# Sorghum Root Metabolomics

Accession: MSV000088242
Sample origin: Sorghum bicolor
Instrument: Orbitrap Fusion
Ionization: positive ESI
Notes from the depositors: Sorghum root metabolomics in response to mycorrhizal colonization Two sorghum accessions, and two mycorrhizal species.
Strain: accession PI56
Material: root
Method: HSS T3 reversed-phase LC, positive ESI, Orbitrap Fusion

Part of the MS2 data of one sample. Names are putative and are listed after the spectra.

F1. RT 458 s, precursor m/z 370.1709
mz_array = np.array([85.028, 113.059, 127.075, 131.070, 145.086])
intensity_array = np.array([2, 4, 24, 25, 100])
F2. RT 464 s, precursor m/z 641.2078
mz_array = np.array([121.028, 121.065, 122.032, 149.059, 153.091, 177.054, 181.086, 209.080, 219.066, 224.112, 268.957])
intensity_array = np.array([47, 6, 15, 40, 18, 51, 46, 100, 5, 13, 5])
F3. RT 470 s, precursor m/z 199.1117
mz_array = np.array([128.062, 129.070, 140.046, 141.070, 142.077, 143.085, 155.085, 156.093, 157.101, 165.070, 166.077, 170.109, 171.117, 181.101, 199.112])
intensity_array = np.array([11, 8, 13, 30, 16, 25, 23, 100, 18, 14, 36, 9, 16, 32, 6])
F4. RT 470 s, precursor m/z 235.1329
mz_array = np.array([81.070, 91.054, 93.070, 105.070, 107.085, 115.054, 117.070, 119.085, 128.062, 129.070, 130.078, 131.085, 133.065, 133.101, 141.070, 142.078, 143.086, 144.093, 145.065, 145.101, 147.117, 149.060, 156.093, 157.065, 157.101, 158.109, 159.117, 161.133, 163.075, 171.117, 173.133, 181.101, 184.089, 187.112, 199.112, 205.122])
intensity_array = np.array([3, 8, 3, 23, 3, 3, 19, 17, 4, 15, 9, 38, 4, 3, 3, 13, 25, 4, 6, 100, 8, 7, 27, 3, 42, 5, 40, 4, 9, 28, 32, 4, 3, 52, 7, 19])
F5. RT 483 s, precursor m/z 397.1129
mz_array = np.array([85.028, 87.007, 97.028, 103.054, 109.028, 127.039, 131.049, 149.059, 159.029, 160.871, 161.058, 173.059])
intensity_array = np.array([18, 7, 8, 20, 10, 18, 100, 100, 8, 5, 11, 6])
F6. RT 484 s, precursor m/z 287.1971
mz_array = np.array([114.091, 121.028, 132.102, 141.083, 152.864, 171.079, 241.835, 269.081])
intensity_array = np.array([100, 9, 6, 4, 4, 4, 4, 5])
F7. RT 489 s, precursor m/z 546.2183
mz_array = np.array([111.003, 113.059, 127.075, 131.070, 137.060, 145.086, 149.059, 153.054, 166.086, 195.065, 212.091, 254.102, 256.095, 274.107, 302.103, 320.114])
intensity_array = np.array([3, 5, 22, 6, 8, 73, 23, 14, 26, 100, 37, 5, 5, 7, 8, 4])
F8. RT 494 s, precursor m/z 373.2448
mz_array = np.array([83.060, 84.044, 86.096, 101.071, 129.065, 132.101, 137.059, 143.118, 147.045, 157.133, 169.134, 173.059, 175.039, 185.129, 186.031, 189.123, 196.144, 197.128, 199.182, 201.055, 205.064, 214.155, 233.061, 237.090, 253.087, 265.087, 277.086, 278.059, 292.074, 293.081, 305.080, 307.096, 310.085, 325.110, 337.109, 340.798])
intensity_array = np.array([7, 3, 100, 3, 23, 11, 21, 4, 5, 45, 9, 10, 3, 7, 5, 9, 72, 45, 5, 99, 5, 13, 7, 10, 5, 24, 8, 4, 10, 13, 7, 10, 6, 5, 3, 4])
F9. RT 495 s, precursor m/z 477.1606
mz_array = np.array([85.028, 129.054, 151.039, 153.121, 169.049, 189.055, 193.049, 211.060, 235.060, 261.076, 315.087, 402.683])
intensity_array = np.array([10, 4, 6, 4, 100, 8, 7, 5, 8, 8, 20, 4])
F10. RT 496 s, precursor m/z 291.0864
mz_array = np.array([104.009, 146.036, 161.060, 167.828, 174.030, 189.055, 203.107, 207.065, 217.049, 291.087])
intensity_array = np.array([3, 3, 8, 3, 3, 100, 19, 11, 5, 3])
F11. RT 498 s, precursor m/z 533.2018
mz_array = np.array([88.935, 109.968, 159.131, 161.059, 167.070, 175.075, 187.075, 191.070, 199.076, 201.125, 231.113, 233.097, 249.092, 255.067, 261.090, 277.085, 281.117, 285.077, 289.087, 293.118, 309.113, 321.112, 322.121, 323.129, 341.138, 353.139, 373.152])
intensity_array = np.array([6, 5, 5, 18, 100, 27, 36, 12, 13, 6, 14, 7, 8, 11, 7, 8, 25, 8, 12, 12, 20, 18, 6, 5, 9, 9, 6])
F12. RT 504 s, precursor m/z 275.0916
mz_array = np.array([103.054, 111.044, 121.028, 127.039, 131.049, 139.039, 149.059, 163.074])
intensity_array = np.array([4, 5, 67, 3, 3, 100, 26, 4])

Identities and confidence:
F1 (370.1709): Best ion formula, uncertain: C14H28NO10+.
Peaks: 127.075 = C7H11O2+; 131.070 = C6H11O3+; 145.086 = C7H13O3+
F2 (641.2078): The ion is C29H37O16+.
Peaks: 121.028 = C7H5O2+; 121.065 = C8H9O+; 149.059 = C9H9O2+; 153.091 = C9H13O2+; 177.054 = C10H9O3+; 181.086 = C10H13O3+; 209.080 = C11H13O4+
F3 (199.1117): The ion is C14H15O+.
Peaks: 128.062 = C10H8+•; 129.070 = C10H9+ loss of C4H6O; 141.070 = C11H9+ loss of C3H6O; 142.077 = C11H10+•; 143.085 = C11H11+ loss of C3H4O; 155.085 = C12H11+ loss of C2H4O; 156.093 = C12H12+•; 157.101 = C12H13+ loss of C2H2O; 165.070 = C13H9+ loss of CH6O; 166.077 = C13H10+•; 171.117 = C13H15+ loss of CO; 181.101 = C14H13+ loss of H2O; 199.112 = C14H15O+ precursor
F4 (235.1329): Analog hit: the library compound | C=C1C(=O)OC2C1CCC(C)C(CCC(=O)O)C2(C)O | [M+H-H2O]+ | delta -30.0106 | -CH2O. (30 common, 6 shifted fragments) Ion formula C14H19O3+. The formula is firmer than the structure.
Peaks: 81.070 = C6H9+; 91.054 = C7H7+; 93.070 = C7H9+; 105.070 = C8H9+; 107.085 = C8H11+; 115.054 = C9H7+; 117.070 = C9H9+; 119.085 = C9H11+; 129.070 = C10H9+; 131.085 = C10H11+; 133.065 = C9H9O+; 133.101 = C10H13+; 141.070 = C11H9+ loss of C3H10O3; 142.078 = C11H10+•; 143.086 = C11H11+ loss of C3H8O3; 145.065 = C10H9O+ loss of C4H10O2; 145.101 = C11H13+ loss of C3H6O3; 147.117 = C11H15+ loss of C3H4O3; 156.093 = C12H12+•; 157.101 = C12H13+ loss of C2H6O3; 159.117 = C12H15+ loss of C2H4O3; 171.117 = C13H15+ loss of CH2O2 + H2O; 173.133 = C13H17+ loss of CH2O3; 181.101 = C14H13+ loss of 3 H2O; 187.112 = C13H15O+ loss of CH4O2; 199.112 = C14H15O+ loss of 2 H2O
F5 (397.1129): Ion C18H21O10+, likely [M+H]+ of C18H20O10; structure open.
Candidates for C18H20O10 [M+H]+, with the chance of each: O=C(O)CC(=O)OCC1OC(OC(=O)C=Cc2ccccc2)C(O)C(O)C1O (in silico), p=0.17; none of these, p=0.83
Peaks: 85.028 = C4H5O2+; 87.007 = C3H3O3+; 97.028 = C5H5O2+; 103.054 = C8H7+; 109.028 = C6H5O2+; 127.039 = C6H7O3+; 131.049 = C9H7O+; 149.059 = C9H9O2+; 159.029 = C6H7O5+; 161.058 = C10H9O2+; 173.059 = C11H9O2+
F6 (287.1971): Ion C14H27N2O4+, likely [M+H]+ of C14H26N2O4; structure open.
Candidates for C14H26N2O4 [M+H]+, with the chance of each: 6-(6-acetamidohexanoylamino)hexanoic acid, CC(=O)NCCCCCC(=O)NCCCCCC(=O)O, p=0.41; 2-(6-acetamidohexanoylamino)-4-methylpentanoic acid, CC(=O)NCCCCCC(=O)NC(CC(C)C)C(=O)O, p=0.08; CC(=O)NCCCCNC(=O)CCCCCCC(=O)O (in silico), p=0.04; none of these, p=0.47
Peaks: 114.091 = C6H12NO+; 121.028 = C7H5O2+; 132.102 = C6H14NO2+
F7 (546.2183): Best ion formula, uncertain: C24H36NO13+.
Peaks: 113.059 = C6H9O2+; 127.075 = C7H11O2+; 131.070 = C6H11O3+; 137.060 = C8H9O2+; 145.086 = C7H13O3+; 149.059 = C9H9O2+; 153.054 = C8H9O3+; 166.086 = C9H12NO2+; 195.065 = C10H11O4+; 212.091 = C10H14NO4+; 254.102 = C12H16NO5+; 256.095 = C15H14NO3+; 274.107 = C15H16NO4+
F8 (373.2448): Ion C17H33N4O5+, likely [M+H]+ of C17H32N4O5; structure open.
Peaks: 83.060 = C4H7N2+; 86.096 = C5H12N+; 129.065 = C5H9N2O2+; 132.101 = C6H14NO2+; 137.059 = C8H9O2+; 157.133 = C8H17N2O+; 169.134 = C9H17N2O+; 173.059 = C11H9O2+; 189.123 = C8H17N2O3+; 196.144 = C10H18N3O+; 197.128 = C10H17N2O2+; 201.055 = C12H9O3+; 205.064 = C15H9O+; 214.155 = C10H20N3O2+
F9 (477.1606): Ion C20H29O13+, likely [M+H]+ of C20H28O13; structure open.
Candidates for C20H28O13 [M+H]+, with the chance of each: CC(=O)c1c(O)cc(OC2OC(CO)C(O)C(O)C2OC2OC(C)C(O)C(O)C2O)cc1O, p=0.11; CC(=O)c1c(O)cc(OC2OC(COC3OC(C)C(O)C(O)C3O)C(O)C(O)C2O)cc1O (in silico), p=0.09; none of these, p=0.80
Peaks: 85.028 = C4H5O2+; 151.039 = C8H7O3+; 169.049 = C8H9O4+; 189.055 = C11H9O3+; 193.049 = C10H9O4+; 211.060 = C10H11O5+; 235.060 = C12H11O5+
F10 (291.0864): The ion is C15H15O6+.
Peaks: 161.060 = C10H9O2+; 189.055 = C11H9O3+; 203.107 = C13H15O2+ loss of C2O4; 207.065 = C11H11O4+ loss of C4H4O2; 217.049 = C12H9O4+ loss of C3H6O2; 291.087 = C15H15O6+ precursor
F11 (533.2018): The ion is C27H33O11+.
Peaks: 161.059 = C10H9O2+; 167.070 = C9H11O3+; 175.075 = C11H11O2+; 187.075 = C12H11O2+; 191.070 = C11H11O3+; 199.076 = C13H11O2+; 261.090 = C18H13O2+; 277.085 = C18H13O3+
F12 (275.0916): Level 2: Afzelechin | C15H14O5 | [M+H]+ | Oc1ccc(C2Oc3cc(O)cc(O)c3CC2O)cc1 Stereochemistry is not determined.
Peaks: 103.054 = C8H7+; 111.044 = C6H7O2+; 121.028 = C7H5O2+; 131.049 = C9H7O+; 139.039 = C7H7O3+; 149.059 = C9H9O2+
